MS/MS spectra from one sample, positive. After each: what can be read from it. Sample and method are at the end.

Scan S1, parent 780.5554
(184.0722,1000) = C5H15NO4P+|(185.0753,43)|(780.5551,657) = C44H79NO8P+ precursor
Call: Lipid: PC 36:5 (C44H78NO8P, [M+H]+). It comes off at 352 s.

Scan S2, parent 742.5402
(120.9656,23)|(133.1039,26)|(163.9917,27)|(232.1689,33)|(279.2489,24)|(301.2510,28)|(308.2943,42) = C20H38NO+|(310.0088,23)|(339.2846,45)|(385.2729,24)|(478.3503,33)|(513.4128,40)|(573.3844,30)|(581.5898,23)|(597.5089,27)|(599.5076,109) = C39H67O4+ loss of C2H10NO4P|(600.4993,25)|(601.5193,1000) = C39H69O4+ loss of C2H8NO4P|(602.5217,412)|(603.5228,41)|(605.4742,58)|(605.6160,36)|(606.5057,25)|(651.8647,28)|(670.2589,23)|(676.6972,23)|(678.1212,23)|(682.3381,24)|(695.4691,26)|(703.4722,185)|(703.5582,23)|(704.4793,69)|(705.0901,23)|(738.6505,41)|(739.5045,47)|(742.5463,124) = C41H77NO8P+ precursor
Call: [M+H]+ of PE 36:3, C41H76NO8P (rule-based lipid annotation). It comes off at 352 s.

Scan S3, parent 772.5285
(120.9666,87)|(132.0806,42) = C9H10N+|(145.9959,65) = C2H6NNaO3P+|(164.0079,136) = C2H8NNaO4P+|(184.0761,122) = C12H10NO+|(249.0681,40)|(291.1944,43)|(305.2810,90)|(314.0226,41)|(359.0294,54)|(385.2740,515)|(386.2445,42)|(386.2837,57)|(387.2850,85)|(389.3187,50)|(390.2782,125)|(391.2776,66)|(413.1541,42)|(423.4005,53)|(463.2310,50)|(514.3676,41)|(609.5240,65)|(631.4969,63)|(631.5518,54)|(632.4976,49)|(633.5192,63)|(635.5384,136) = C41H72NaO3+ loss of C2H4NO4P|(699.9088,40)|(729.4817,250) = C41H71NaO7P+ loss of C2H5N|(730.4925,133)|(768.4868,117)|(769.4964,150)|(769.6776,129)|(770.5057,76)|(770.6600,42)|(772.5243,1000) = C43H76NNaO7P+ precursor
Call: Lipid PE O-38:6 (C43H76NO7P, [M+Na]+); chains and positions are not fixed. This ion alone may not settle the call. Estimated probability 0.91. It comes off at 352 s.

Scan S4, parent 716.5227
(181.1550,25)|(184.0712,199) = C5H15NO4P+|(245.2227,33)|(251.1217,36)|(256.0558,50) = C7H15NO7P+|(263.2551,24)|(264.2683,23)|(282.2693,42)|(306.2770,31)|(313.2263,35)|(337.2665,66)|(369.3181,25)|(410.4736,21)|(419.1386,23)|(436.2730,30)|(447.2542,24)|(469.2849,23)|(484.7529,24)|(515.2252,21)|(545.2441,32)|(551.3710,31)|(574.6066,33)|(575.3687,22)|(575.4131,27)|(575.4579,83)|(575.5061,1000) = C37H67O4+ loss of C2H8NO4P|(576.3520,20)|(576.5158,167)|(577.1715,44)|(577.5085,78)|(609.4370,54)|(668.2719,36)|(668.4100,26)|(713.4995,23)|(714.3132,22)|(716.5272,99) = C39H75NO8P+ precursor
Call: Ion formula C39H75NO8P+; adduct and structure open. Likely class: Glycerophospholipids. Estimated probability 0.99. It comes off at 353 s.

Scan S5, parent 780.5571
(184.0715,1000) = C5H15NO4P+|(185.0750,69)|(393.2926,22)|(780.5555,517)
Call: Fragments are those of a phosphatidylcholine. Mass fits PC 36:5, C44H78NO8P, as [M+H]+. Sum composition; the individual chains are not resolved. It comes off at 354 s.

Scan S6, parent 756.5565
(108.0837,51)|(115.0490,47)|(118.0726,45)|(129.0697,49) = C10H9+|(184.0717,1000) = C5H15NO4P+|(204.1654,53)|(204.1821,53)|(207.1335,45)|(225.2020,67)|(242.8448,45)|(287.2250,59)|(324.1867,44)|(351.7681,43)|(370.8271,49)|(385.2761,62) = C25H37O3+|(388.2910,53)|(391.2742,69)|(393.2546,51)|(393.2894,47)|(473.1057,45)|(475.4087,47)|(489.3491,52)|(491.1137,63)|(589.4790,73)|(593.4612,52)|(611.5283,51)|(641.4725,69)|(663.4429,52)|(682.2161,44)|(694.4656,52)|(694.8065,69)|(696.2288,44)|(715.0654,55)|(752.5419,70)|(753.5651,58)|(756.5619,224) = C42H79NO8P+ precursor
Call: Level 3: PC 34:3 | C42H78NO8P | [M+H]+. Only the total of carbons and double bonds is known. It comes off at 356 s.

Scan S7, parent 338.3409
(81.0698,25) = C6H9+|(83.0854,44) = C6H11+|(85.1001,14) = C6H13+|(95.0844,31) = C7H11+|(97.0645,13) = C6H9O+|(97.1008,48) = C7H13+|(100.0748,18) = C5H10NO+|(109.0989,34)|(111.0786,13) = C7H11O+|(111.1162,34) = C8H15+|(114.0900,26) = C6H12NO+|(121.1003,24) = C9H13+|(123.1153,20) = C9H15+|(125.1324,14) = C9H17+|(128.1068,31) = C7H14NO+|(135.1160,45) = C10H15+|(137.1306,22) = C10H17+|(142.1219,18) = C8H16NO+ loss of C14H28|(149.1320,45) = C11H17+ loss of C11H27NO|(163.1487,19) = C12H19+ loss of C10H25NO|(170.1518,18)|(177.1630,13) = C13H21+ loss of C9H23NO|(184.1673,23)|(198.1841,24) = C12H24NO+ loss of C10H20|(209.1911,13)|(212.2003,26) = C13H26NO+ loss of C9H18|(226.2157,23) = C14H28NO+ loss of C8H16|(240.2333,16) = C15H30NO+ loss of C7H14|(254.2457,29) = C16H32NO+ loss of C6H12|(268.2618,19) = C17H34NO+ loss of C5H10|(282.2819,17) = C18H36NO+ loss of C4H8|(303.3040,102) = C22H39+ loss of H2O + NH3|(304.3055,17)|(321.3150,219) = C22H41O+ loss of NH3|(322.3161,48)|(338.3413,1000) = C22H44NO+ precursor
Call: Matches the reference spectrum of FA 22:1 amide: C22H43NO, ion [M+H]+. It comes off at 357 s.

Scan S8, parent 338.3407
(81.0690,25) = C6H9+|(83.0848,39) = C6H11+|(95.0858,38) = C7H11+|(97.0632,15) = C6H9O+|(97.1013,58) = C7H13+|(107.0871,15) = C8H11+|(109.1001,33) = C8H13+|(111.0793,15) = C7H11O+|(111.1163,41) = C8H15+|(114.0903,41) = C6H12NO+|(121.1006,33) = C9H13+|(123.1178,21) = C9H15+|(125.0940,22)|(125.1317,16) = C9H17+|(128.1069,21) = C7H14NO+|(135.1150,47) = C10H15+|(139.1118,22) = C9H15O+ loss of C13H29N|(139.1470,20) = C10H19+ loss of C12H25NO|(149.1310,40) = C11H17+ loss of C11H27NO|(156.1375,38) = C9H18NO+ loss of C13H26|(163.1454,15)|(170.1534,23) = C10H20NO+ loss of C12H24|(198.1839,28) = C12H24NO+ loss of C10H20|(212.1995,18) = C13H26NO+ loss of C9H18|(226.2155,20) = C14H28NO+ loss of C8H16|(247.2410,16)|(254.2458,18) = C16H32NO+ loss of C6H12|(255.2509,15)|(268.2619,18) = C17H34NO+ loss of C5H10|(282.2728,24)|(296.2943,16)|(303.3036,100) = C22H39+ loss of H2O + NH3|(304.3042,19)|(321.3143,190) = C22H41O+ loss of NH3|(322.3188,33)|(338.3415,1000) = C22H44NO+ precursor
Call: FA 22:1 amide, C22H43NO, [M+H]+ (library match). The chain is known only by its carbons and double bonds. (fatty acid amide). It comes off at 357 s.

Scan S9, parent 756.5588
(152.1536,55)|(184.0719,1000) = C5H15NO4P+|(185.0767,44)|(206.9699,42) = C5H4O7P+|(211.8718,45)|(237.1888,46)|(240.8539,36)|(327.2926,45)|(339.2360,42)|(361.2429,57)|(362.2781,72) = C19H41NO3P+|(363.2767,61)|(389.3003,58)|(393.2884,50)|(420.4004,47)|(457.7710,38)|(458.6964,40)|(483.6551,38)|(487.2868,42) = C25H44O7P+|(587.4381,39)|(593.4491,40)|(611.5293,44)|(613.5331,42)|(641.4670,89) = C40H66O4P+ loss of C2H13NO4|(655.4489,41)|(663.4519,53)|(664.4528,45)|(717.3409,42)|(732.3054,47)|(752.5228,56)|(752.6006,38)|(753.5502,67)|(753.8265,45)|(754.4964,42)|(754.5382,62)|(756.5565,368) = C42H79NO8P+ precursor
Call: [M+H]+ of PC 34:3, C42H78NO8P (rule-based lipid annotation). Sum composition; the individual chains are not resolved. It comes off at 358 s.

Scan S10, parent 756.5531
(123.1217,28)|(169.1520,31)|(184.0715,1000) = C5H15NO4P+|(197.0018,28)|(226.9337,27)|(228.9724,27)|(236.2283,28)|(269.2162,35)|(308.8656,28)|(317.2176,24)|(360.3105,27)|(361.2231,31)|(361.2819,24)|(362.2690,68) = C22H36NO3+|(364.2783,24)|(385.2681,31)|(392.2795,24)|(476.3106,24)|(491.1142,26)|(495.1130,27)|(504.2471,27)|(612.5206,38)|(613.5238,68) = C40H69O4+ loss of C2H10NO4P|(614.5251,27)|(617.5004,34)|(641.4835,75)|(663.4548,33)|(710.7304,28)|(712.3820,41)|(713.2560,30)|(715.4913,27)|(721.3956,38)|(735.3474,29)|(752.5353,34)|(754.5354,36)|(756.5521,314) = C42H79NO8P+ precursor
Call: [M+H]+ of PC 34:3, C42H78NO8P (rule-based lipid annotation). It comes off at 359 s.

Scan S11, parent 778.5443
(124.9974,26)|(146.9827,26)|(184.0718,1000) = C5H15NO4P+|(185.0766,54)|(186.0744,20)|(361.2736,24)|(387.2862,59) = C25H39O3+|(388.2873,27)|(390.2733,28)|(635.5320,34)|(776.5599,35)|(778.5329,52) = C44H77NO8P+ precursor
Call: Lipid PC 36:6 (C44H76NO8P, [M+H]+); chains and positions are not fixed. Estimated probability 0.93. It comes off at 363 s.

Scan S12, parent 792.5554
(94.0729,33)|(110.0698,30)|(129.0687,40)|(132.9834,35)|(154.0980,40)|(159.1124,36)|(184.0740,195)|(187.8917,37)|(200.1474,40)|(267.2683,35)|(268.2661,32)|(282.2802,43) = C18H36NO+|(376.2767,32)|(421.2097,32)|(424.6930,42)|(470.3685,35)|(575.5087,35)|(621.4458,41) = C33H66O8P+ loss of C12H13N|(621.4957,46)|(622.4003,30)|(629.3347,48)|(635.1638,37)|(647.5512,36)|(648.7126,36)|(651.5355,1000) = C43H71O4+ loss of C2H8NO4P|(652.5383,388)|(653.5390,44)|(655.5657,30)|(705.3779,42)|(725.3794,44)|(754.3907,40)|(788.3578,40)|(788.5458,42)|(789.5074,62)|(790.5350,48)|(792.5560,237) = C45H79NO8P+ precursor
Call: Ion formula C45H79NO8P+; adduct and structure open. Likely class: Glycerophospholipids. Estimated probability 0.98. It comes off at 364 s.

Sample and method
Source: Homo sapiens
Acquired on: maXis
Preparation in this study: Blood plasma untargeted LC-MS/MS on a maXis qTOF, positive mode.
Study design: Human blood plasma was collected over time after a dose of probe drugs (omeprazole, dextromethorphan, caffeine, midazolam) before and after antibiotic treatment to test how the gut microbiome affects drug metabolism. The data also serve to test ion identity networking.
Time: 005 min after dosing
Clinical group: after antibiotics
Material: blood plasma
Treatment: probe drugs (omeprazole, dextromethorphan, caffeine, midazolam)
Method: LC-MS/MS positive mode maXis
Study: INN - Drug Metabolism Blood
Repository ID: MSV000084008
